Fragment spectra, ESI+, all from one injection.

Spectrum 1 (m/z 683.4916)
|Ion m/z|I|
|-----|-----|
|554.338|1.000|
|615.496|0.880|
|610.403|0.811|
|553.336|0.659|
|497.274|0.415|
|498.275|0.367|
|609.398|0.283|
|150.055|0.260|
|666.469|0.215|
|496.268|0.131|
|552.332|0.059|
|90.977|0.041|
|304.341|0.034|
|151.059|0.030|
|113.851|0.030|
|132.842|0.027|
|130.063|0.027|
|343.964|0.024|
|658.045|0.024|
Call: No confident match or formula. It comes off at 7.7 min.

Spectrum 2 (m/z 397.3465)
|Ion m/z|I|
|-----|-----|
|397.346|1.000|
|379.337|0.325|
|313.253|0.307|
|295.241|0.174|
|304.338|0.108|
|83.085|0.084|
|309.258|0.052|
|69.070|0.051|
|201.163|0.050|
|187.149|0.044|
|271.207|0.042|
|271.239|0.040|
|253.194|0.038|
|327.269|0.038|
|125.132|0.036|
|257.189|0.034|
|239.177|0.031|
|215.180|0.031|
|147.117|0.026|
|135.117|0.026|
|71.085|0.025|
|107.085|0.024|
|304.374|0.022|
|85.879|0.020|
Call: Composition C28H45O+; not identified further. Likely class: Steroids and steroid derivatives. It comes off at 7.8 min.
Peaks:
  m/z 69.070 C5H9+
  m/z 71.085 C5H11+
  m/z 83.085 C6H11+
  m/z 107.085 C8H11+
  m/z 125.132 C9H17+
  m/z 135.117 C10H15+
  m/z 147.117 C11H15+
  m/z 187.149 C14H19+
  m/z 201.163 C15H21+
  m/z 215.180 C16H23+
  m/z 253.194 C19H25+
  m/z 257.189 C18H25O+
  m/z 271.207 C19H27O+
  m/z 295.241 C22H31+
  m/z 309.258 C23H33+ loss of C5H12O
  m/z 313.253 C22H33O+ loss of C6H12
  m/z 327.269 C23H35O+ loss of C5H10
  m/z 379.337 C28H43+ loss of H2O
  m/z 397.346 C28H45O+ precursor

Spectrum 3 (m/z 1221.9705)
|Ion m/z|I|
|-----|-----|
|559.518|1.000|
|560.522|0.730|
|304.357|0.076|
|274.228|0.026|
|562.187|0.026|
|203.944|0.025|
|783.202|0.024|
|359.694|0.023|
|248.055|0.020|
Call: Not annotated. It comes off at 7.8 min.

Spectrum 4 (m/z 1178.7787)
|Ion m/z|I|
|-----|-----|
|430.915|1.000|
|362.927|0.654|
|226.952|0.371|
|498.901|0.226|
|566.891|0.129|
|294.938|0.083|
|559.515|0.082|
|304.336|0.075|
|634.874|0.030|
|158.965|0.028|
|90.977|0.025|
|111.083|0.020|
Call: No annotation. It comes off at 7.8 min.

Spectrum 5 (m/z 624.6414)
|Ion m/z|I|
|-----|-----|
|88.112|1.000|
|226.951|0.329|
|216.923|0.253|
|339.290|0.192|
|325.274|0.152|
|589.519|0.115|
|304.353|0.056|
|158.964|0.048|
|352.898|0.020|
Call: No annotation. It comes off at 7.8 min.

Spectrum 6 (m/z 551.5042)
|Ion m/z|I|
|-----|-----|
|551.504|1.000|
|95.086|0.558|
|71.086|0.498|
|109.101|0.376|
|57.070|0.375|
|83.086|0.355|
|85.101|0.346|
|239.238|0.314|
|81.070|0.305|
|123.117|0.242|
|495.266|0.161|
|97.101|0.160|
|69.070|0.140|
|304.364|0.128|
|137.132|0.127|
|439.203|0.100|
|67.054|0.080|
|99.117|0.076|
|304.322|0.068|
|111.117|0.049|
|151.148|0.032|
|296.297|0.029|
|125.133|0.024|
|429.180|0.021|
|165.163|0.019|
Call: Composition C35H67O4+; not identified further. Likely class: Glycerolipids. It comes off at 7.8 min.
Peaks:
  m/z 57.070 C4H9+
  m/z 67.054 C5H7+
  m/z 69.070 C5H9+
  m/z 71.086 C5H11+
  m/z 81.070 C6H9+
  m/z 83.086 C6H11+
  m/z 85.101 C6H13+
  m/z 95.086 C7H11+
  m/z 97.101 C7H13+
  m/z 99.117 C7H15+
  m/z 109.101 C8H13+
  m/z 111.117 C8H15+
  m/z 123.117 C9H15+
  m/z 125.133 C9H17+
  m/z 137.132 C10H17+
  m/z 151.148 C11H19+
  m/z 239.238 C16H31O+
  m/z 551.504 C35H67O4+ precursor

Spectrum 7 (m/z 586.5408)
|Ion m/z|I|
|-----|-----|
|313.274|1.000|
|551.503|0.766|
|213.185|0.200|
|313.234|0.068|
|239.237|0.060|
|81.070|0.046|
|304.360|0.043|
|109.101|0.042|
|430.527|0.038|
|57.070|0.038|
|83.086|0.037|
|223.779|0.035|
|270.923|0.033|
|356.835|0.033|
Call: Lipid: DG 16:0_16:0 (C35H68O5, [M+NH4]+). The spectrum gives chain length, not branching or attachment site. It comes off at 7.8 min.
Peaks:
  m/z 81.070 C6H9+
  m/z 109.101 C8H13+
  m/z 213.185 C13H25O2+
  m/z 239.237 C16H31O+
  m/z 313.274 C19H37O3+
  m/z 551.503 C35H67O4+ loss of H2O + NH3

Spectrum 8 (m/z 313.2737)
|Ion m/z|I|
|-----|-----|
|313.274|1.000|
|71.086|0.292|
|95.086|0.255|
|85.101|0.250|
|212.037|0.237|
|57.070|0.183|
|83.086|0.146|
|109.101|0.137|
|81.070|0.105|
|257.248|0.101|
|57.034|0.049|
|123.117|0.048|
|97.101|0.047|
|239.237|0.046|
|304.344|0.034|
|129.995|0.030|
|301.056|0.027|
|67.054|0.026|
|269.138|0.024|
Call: Composition C19H37O3+; not identified further. May be an in-source fragment. It comes off at 7.8 min.
Peaks:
  m/z 57.034 C3H5O+
  m/z 57.070 C4H9+
  m/z 67.054 C5H7+
  m/z 71.086 C5H11+
  m/z 81.070 C6H9+
  m/z 83.086 C6H11+
  m/z 85.101 C6H13+
  m/z 95.086 C7H11+
  m/z 97.101 C7H13+
  m/z 109.101 C8H13+
  m/z 123.117 C9H15+
  m/z 239.237 C16H31O+ loss of C3H6O2
  m/z 257.248 C16H33O2+ loss of C3H4O
  m/z 313.274 C19H37O3+ precursor

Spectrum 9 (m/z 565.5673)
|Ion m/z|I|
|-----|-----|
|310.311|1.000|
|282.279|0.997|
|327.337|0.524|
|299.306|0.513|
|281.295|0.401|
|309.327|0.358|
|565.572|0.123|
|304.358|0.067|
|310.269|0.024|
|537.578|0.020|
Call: Composition C36H73N2O2+; not identified further. Likely class: Fatty Acyls. It comes off at 7.8 min.
Peaks:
  m/z 281.295 C18H37N2+
  m/z 282.279 C18H36NO+
  m/z 299.306 C18H39N2O+
  m/z 309.327 C20H41N2+
  m/z 310.311 C20H40NO+
  m/z 327.337 C20H43N2O+
  m/z 565.572 C36H73N2O2+ precursor

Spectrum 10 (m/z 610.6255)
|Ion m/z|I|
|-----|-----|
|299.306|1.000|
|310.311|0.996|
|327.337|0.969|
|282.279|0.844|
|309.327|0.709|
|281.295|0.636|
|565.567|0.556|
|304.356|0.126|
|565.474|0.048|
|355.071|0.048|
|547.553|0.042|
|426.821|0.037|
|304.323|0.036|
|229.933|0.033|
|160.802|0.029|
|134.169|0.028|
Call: Composition C38H80N3O2+; not identified further. This ion alone may not settle the call. It comes off at 7.8 min.
Peaks:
  m/z 281.295 C18H37N2+
  m/z 282.279 C18H36NO+
  m/z 299.306 C18H39N2O+
  m/z 309.327 C20H41N2+
  m/z 310.311 C20H40NO+
  m/z 327.337 C20H43N2O+
  m/z 565.567 C36H73N2O2+ loss of C2H7N

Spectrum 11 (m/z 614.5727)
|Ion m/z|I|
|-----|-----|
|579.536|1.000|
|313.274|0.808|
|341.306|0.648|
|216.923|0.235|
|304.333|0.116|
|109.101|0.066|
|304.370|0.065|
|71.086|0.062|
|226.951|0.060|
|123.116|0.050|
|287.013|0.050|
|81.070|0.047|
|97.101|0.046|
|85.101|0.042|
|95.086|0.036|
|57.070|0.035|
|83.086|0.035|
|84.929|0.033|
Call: Lipid: DG 16:0_18:0 (C37H72O5, [M+NH4]+). It comes off at 7.9 min.
Peaks:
  m/z 71.086 C5H11+
  m/z 81.070 C6H9+
  m/z 85.101 C6H13+
  m/z 97.101 C7H13+
  m/z 109.101 C8H13+
  m/z 123.116 C9H15+
  m/z 313.274 C19H37O3+
  m/z 341.306 C21H41O3+
  m/z 579.536 C37H71O4+ loss of H2O + NH3

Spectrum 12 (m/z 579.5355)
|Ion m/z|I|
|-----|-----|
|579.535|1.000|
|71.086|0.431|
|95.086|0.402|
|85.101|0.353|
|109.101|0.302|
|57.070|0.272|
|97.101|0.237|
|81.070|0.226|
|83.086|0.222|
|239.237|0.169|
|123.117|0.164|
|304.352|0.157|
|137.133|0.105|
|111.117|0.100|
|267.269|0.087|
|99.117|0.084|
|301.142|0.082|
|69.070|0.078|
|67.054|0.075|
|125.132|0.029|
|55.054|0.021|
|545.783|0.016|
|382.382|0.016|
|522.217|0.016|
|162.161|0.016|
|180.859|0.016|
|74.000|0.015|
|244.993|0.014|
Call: Composition C37H71O4+; not identified further. Likely class: Glycerolipids. It comes off at 7.9 min.
Peaks:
  m/z 55.054 C4H7+
  m/z 57.070 C4H9+
  m/z 67.054 C5H7+
  m/z 69.070 C5H9+
  m/z 71.086 C5H11+
  m/z 81.070 C6H9+
  m/z 83.086 C6H11+
  m/z 85.101 C6H13+
  m/z 95.086 C7H11+
  m/z 97.101 C7H13+
  m/z 99.117 C7H15+
  m/z 109.101 C8H13+
  m/z 111.117 C8H15+
  m/z 123.117 C9H15+
  m/z 125.132 C9H17+
  m/z 137.133 C10H17+
  m/z 239.237 C16H31O+
  m/z 267.269 C18H35O+
  m/z 579.535 C37H71O4+ precursor

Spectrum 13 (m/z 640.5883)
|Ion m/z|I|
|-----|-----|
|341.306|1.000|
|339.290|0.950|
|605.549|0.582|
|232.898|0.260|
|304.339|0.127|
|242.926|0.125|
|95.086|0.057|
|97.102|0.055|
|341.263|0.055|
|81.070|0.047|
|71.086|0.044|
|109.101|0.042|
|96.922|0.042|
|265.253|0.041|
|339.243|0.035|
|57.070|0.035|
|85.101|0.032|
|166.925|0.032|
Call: [M+NH4]+ of DG 18:0_18:1, C39H74O5 (rule-based lipid annotation). It comes off at 7.9 min.
Peaks:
  m/z 71.086 C5H11+
  m/z 81.070 C6H9+
  m/z 95.086 C7H11+
  m/z 97.102 C7H13+
  m/z 109.101 C8H13+
  m/z 265.253 C18H33O+
  m/z 339.290 C21H39O3+
  m/z 341.306 C21H41O3+
  m/z 605.549 C39H73O4+ loss of H2O + NH3

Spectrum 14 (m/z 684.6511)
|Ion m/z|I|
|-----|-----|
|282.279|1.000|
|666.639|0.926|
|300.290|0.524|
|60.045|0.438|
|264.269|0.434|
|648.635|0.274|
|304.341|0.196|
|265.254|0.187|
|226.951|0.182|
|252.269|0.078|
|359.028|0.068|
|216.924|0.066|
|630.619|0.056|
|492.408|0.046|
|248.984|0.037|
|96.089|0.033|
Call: Ion C42H86NO5+, likely [M+H]+ of C42H85NO5; structure open. Likely class: Sphingolipids. It comes off at 7.9 min.
Peaks:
  m/z 60.045 C2H6NO+
  m/z 252.269 C17H34N+
  m/z 264.269 C18H34N+
  m/z 265.254 C18H33O+
  m/z 282.279 C18H36NO+
  m/z 300.290 C18H38NO2+
  m/z 630.619 C42H80NO2+ loss of 3 H2O
  m/z 666.639 C42H84NO4+ loss of H2O

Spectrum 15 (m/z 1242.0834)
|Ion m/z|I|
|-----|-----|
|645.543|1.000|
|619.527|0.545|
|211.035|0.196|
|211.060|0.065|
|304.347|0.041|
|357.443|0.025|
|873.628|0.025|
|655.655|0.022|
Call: No confident match or formula. It comes off at 7.9 min.

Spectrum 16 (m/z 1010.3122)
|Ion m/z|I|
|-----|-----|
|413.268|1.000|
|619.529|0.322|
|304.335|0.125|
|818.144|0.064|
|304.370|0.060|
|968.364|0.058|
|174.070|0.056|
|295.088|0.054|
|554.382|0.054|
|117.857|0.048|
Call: Not annotated. It comes off at 7.9 min.

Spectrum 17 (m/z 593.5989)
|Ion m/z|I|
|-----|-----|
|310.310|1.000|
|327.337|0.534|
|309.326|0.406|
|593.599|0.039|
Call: Composition C38H77N2O2+; not identified further. It comes off at 7.9 min.
Peaks:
  m/z 309.326 C20H41N2+
  m/z 310.310 C20H40NO+
  m/z 327.337 C20H43N2O+
  m/z 593.599 C38H77N2O2+ precursor

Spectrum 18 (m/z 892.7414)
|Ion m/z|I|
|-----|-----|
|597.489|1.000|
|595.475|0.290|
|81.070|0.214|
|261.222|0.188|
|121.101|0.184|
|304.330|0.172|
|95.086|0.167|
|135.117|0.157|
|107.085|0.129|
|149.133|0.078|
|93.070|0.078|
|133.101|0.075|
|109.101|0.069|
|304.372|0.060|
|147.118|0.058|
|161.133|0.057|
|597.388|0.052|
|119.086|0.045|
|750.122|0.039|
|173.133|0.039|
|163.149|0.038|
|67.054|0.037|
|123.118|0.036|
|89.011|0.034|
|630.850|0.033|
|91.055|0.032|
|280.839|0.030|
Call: triacylglycerol; TG 54:8; C57H94O6; [M+NH4]+. It comes off at 8.0 min.
Peaks:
  m/z 81.070 C6H9+
  m/z 93.070 C7H9+
  m/z 95.086 C7H11+
  m/z 107.085 C8H11+
  m/z 109.101 C8H13+
  m/z 119.086 C9H11+
  m/z 121.101 C9H13+
  m/z 133.101 C10H13+
  m/z 135.117 C10H15+
  m/z 147.118 C11H15+
  m/z 149.133 C11H17+
  m/z 161.133 C12H17+
  m/z 261.222 C18H29O+
  m/z 595.475 C39H63O4+
  m/z 597.489 C39H65O4+

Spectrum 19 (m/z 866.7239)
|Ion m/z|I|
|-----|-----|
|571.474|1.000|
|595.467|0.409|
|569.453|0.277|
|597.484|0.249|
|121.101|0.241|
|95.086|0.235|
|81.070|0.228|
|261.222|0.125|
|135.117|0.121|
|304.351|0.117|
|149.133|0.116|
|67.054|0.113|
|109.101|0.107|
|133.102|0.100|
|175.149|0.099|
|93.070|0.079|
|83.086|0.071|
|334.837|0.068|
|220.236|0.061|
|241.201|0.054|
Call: Lipid: TG 52:7 (C55H92O6, [M+NH4]+). It comes off at 8.0 min.
Peaks:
  m/z 67.054 C5H7+
  m/z 81.070 C6H9+
  m/z 83.086 C6H11+
  m/z 93.070 C7H9+
  m/z 95.086 C7H11+
  m/z 109.101 C8H13+
  m/z 121.101 C9H13+
  m/z 133.102 C10H13+
  m/z 135.117 C10H15+
  m/z 149.133 C11H17+
  m/z 261.222 C18H29O+
  m/z 571.474 C37H63O4+

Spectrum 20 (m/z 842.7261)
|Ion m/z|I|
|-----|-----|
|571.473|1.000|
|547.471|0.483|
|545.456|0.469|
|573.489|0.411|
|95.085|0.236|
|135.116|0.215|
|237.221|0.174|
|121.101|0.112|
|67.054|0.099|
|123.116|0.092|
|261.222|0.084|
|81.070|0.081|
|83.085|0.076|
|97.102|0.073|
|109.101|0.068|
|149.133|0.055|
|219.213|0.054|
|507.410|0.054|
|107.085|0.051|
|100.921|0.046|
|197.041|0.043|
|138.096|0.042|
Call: [M+NH4]+ of TG 50:5, C53H92O6 (rule-based lipid annotation). Sum composition; the individual chains are not resolved. It comes off at 8.1 min.
Peaks:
  m/z 67.054 C5H7+
  m/z 81.070 C6H9+
  m/z 83.085 C6H11+
  m/z 95.085 C7H11+
  m/z 97.102 C7H13+
  m/z 107.085 C8H11+
  m/z 109.101 C8H13+
  m/z 121.101 C9H13+
  m/z 123.116 C9H15+
  m/z 135.116 C10H15+
  m/z 149.133 C11H17+
  m/z 237.221 C16H29O+
  m/z 261.222 C18H29O+
  m/z 545.456 C35H61O4+
  m/z 547.471 C35H63O4+
  m/z 571.473 C37H63O4+
  m/z 573.489 C37H65O4+

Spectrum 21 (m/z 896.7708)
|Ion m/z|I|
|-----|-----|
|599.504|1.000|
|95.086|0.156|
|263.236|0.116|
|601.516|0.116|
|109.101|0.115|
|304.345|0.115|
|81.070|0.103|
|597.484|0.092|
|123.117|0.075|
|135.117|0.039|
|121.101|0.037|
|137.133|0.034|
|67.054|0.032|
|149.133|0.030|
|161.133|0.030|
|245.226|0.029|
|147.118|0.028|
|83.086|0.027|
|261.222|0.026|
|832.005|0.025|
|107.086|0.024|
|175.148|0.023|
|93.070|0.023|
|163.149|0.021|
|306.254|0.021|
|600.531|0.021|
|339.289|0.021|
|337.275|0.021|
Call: Lipid: TG 54:6 (C57H98O6, [M+NH4]+). It comes off at 8.2 min.
Peaks:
  m/z 81.070 C6H9+
  m/z 95.086 C7H11+
  m/z 109.101 C8H13+
  m/z 123.117 C9H15+
  m/z 263.236 C18H31O+
  m/z 599.504 C39H67O4+

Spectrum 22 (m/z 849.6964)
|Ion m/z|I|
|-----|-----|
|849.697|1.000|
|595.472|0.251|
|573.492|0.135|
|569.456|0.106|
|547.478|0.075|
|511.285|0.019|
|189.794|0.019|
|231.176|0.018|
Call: No annotation. It comes off at 8.2 min.

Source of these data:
Species: Komagataella phaffii
Mass spectrometer: Q Exactive HF
Run details: method: 2D HILIC-RP LC-MS/MS, positive mode, Q Exactive HF, data-dependent; material: yeast cells lipid extract
Study: Komagataella phaffii lipids 2D RP HILIC
MassIVE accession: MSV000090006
